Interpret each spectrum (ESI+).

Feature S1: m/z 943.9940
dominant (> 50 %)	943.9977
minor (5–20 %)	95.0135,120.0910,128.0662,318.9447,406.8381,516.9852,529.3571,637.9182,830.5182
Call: No annotation. Observed at 5.0 min.

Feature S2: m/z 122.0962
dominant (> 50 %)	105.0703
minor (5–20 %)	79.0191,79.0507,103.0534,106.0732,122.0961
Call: Composition C8H12N+; not identified further. Observed at 5.0 min.
Peaks:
  105.0703 C8H9+
  122.0961 C8H12N+ precursor

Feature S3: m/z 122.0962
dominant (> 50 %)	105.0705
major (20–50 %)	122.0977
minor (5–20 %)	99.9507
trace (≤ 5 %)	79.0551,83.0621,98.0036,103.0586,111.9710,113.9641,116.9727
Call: Composition C8H12N+; not identified further. Likely class: Benzene and substituted derivatives. Observed at 5.2 min.
Peaks:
  105.0705 C8H9+

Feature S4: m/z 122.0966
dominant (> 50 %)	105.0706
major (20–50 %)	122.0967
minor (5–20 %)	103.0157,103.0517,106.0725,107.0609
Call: Composition C8H12N+; not identified further. Observed at 5.3 min.
Peaks:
  105.0706 C8H9+
  122.0967 C8H12N+ precursor

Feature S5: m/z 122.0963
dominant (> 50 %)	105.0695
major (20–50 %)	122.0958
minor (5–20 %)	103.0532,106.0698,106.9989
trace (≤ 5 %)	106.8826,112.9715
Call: Composition C8H12N+; not identified further. Observed at 5.1 min.
Peaks:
  105.0695 C8H9+
  122.0958 C8H12N+ precursor

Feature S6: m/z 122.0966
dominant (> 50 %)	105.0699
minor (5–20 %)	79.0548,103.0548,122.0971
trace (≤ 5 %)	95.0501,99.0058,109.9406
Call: Composition C8H12N+; not identified further. Observed at 5.0 min.
Peaks:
  79.0548 C6H7+
  105.0699 C8H9+
  122.0971 C8H12N+ precursor

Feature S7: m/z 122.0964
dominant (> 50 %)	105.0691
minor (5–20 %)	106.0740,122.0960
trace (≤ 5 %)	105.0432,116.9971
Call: Composition C8H12N+; not identified further. Observed at 5.4 min.
Peaks:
  105.0691 C8H9+
  122.0960 C8H12N+ precursor

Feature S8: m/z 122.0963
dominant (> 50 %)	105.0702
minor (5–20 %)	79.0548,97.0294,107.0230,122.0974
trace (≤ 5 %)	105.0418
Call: Composition C8H12N+; not identified further. Observed at 5.5 min.
Peaks:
  79.0548 C6H7+
  105.0702 C8H9+
  122.0974 C8H12N+ precursor

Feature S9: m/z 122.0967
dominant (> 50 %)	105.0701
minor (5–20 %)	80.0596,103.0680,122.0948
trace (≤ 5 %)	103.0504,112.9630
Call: Composition C8H12N+; not identified further. Observed at 5.0 min.
Peaks:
  105.0701 C8H9+
  122.0948 C8H12N+ precursor

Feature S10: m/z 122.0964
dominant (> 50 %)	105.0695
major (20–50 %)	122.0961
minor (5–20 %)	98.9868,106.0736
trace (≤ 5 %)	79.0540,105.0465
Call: Composition C8H12N+; not identified further. Observed at 4.8 min.
Peaks:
  79.0540 C6H7+
  105.0695 C8H9+
  122.0961 C8H12N+ precursor

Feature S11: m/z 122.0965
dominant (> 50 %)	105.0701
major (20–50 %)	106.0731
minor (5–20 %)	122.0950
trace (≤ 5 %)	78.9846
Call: Composition C8H12N+; not identified further. Observed at 5.4 min.
Peaks:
  105.0701 C8H9+
  122.0950 C8H12N+ precursor

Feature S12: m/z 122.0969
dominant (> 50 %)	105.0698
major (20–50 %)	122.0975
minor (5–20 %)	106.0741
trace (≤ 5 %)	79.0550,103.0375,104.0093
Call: Composition C8H12N+; not identified further. Likely class: Benzene and substituted derivatives. Observed at 5.1 min.
Peaks:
  105.0698 C8H9+
  122.0975 C8H12N+ precursor

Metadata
Source given for the study: Homo sapiens
MS platform: maXis
Preparation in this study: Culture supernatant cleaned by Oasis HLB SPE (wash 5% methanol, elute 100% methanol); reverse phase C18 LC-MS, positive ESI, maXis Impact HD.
Material: culture supernatant
Setting: anaerobic
Strain: Enterococcus faecium ERV102
Method: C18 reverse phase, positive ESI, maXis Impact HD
Extract: SPE, 100% methanol elution
Medium: tryptic soy broth
Data set: HMP cultures full set
